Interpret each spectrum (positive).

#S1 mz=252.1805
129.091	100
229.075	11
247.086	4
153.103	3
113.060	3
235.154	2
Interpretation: Ion C11H26NO5+, likely [M+NH4]+ of C11H22O5; structure open. tR 2.8 min.
Ranked candidates for C11H22O5 [M+NH4]+: 2-[2-(2-hydroxyethoxy)ethoxy]ethyl 2-methylbutanoate, CCC(C)C(=O)OCCOCCOCCO (0.21) | CC(C)CC(=O)OCCOCCOCCO (in silico) (0.08) | 2-[2-(2-hydroxyethoxy)ethoxy]ethyl pentanoate, CCCCC(=O)OCCOCCOCCO (0.07) | other (0.64)
Fragment ions: 129.091 C7H13O2+

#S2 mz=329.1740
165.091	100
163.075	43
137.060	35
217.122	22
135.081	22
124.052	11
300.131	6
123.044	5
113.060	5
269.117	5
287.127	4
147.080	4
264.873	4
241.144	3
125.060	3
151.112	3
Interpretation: Composition C20H25O4+; not identified further. tR 4.2 min.
Fragment ions: 113.060 C6H9O2+ | 123.044 C7H7O2+ | 124.052 C7H8O2+• | 135.081 C9H11O+ | 137.060 C8H9O2+ | 163.075 C10H11O2+ | 165.091 C10H13O2+ | 217.122 C14H17O2+ | 269.117 C17H17O3+ loss of C3H8O | 287.127 C17H19O4+ loss of C3H6

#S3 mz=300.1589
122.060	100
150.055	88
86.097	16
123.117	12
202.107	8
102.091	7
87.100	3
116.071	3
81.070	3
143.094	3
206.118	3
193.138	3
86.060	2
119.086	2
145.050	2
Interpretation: Composition C18H22NO3+; not identified further. tR 2.9 min.
Fragment ions: 86.097 C5H12N+ | 102.091 C5H12NO+ | 122.060 C7H8NO+ | 123.117 C9H15+ | 150.055 C8H8NO2+

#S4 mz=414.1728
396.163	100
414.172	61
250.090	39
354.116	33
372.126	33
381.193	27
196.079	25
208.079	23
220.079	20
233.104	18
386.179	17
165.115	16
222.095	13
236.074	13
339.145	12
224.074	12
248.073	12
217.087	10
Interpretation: Ion C23H28NO4S+, likely [M+H]+ of C23H27NO4S; structure open. tR 4.4 min.
Fragment ions: 165.115 C10H15NO+• | 196.079 C10H14NOS+ | 208.079 C11H14NOS+ | 217.087 C13H13O3+ | 220.079 C12H14NOS+ | 222.095 C12H16NOS+ | 224.074 C11H14NO2S+ | 233.104 C13H15NO3+• | 236.074 C12H14NO2S+ | 248.073 C13H14NO2S+ | 250.090 C13H16NO2S+ | 339.145 C20H21NO4+• | 354.116 C20H20NO3S+ loss of C3H8O | 372.126 C20H22NO4S+ loss of C3H6 | 381.193 C23H27NO4+• | 386.179 C22H28NO3S+ loss of CO | 396.163 C23H26NO3S+ loss of H2O | 414.172 C23H28NO4S+ (precursor)

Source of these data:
Species: Homo sapiens
Mass spectrometer: Q Exactive
Run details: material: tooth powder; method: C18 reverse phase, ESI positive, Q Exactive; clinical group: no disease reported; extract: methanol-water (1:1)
Dataset: phase2 1000 teeth
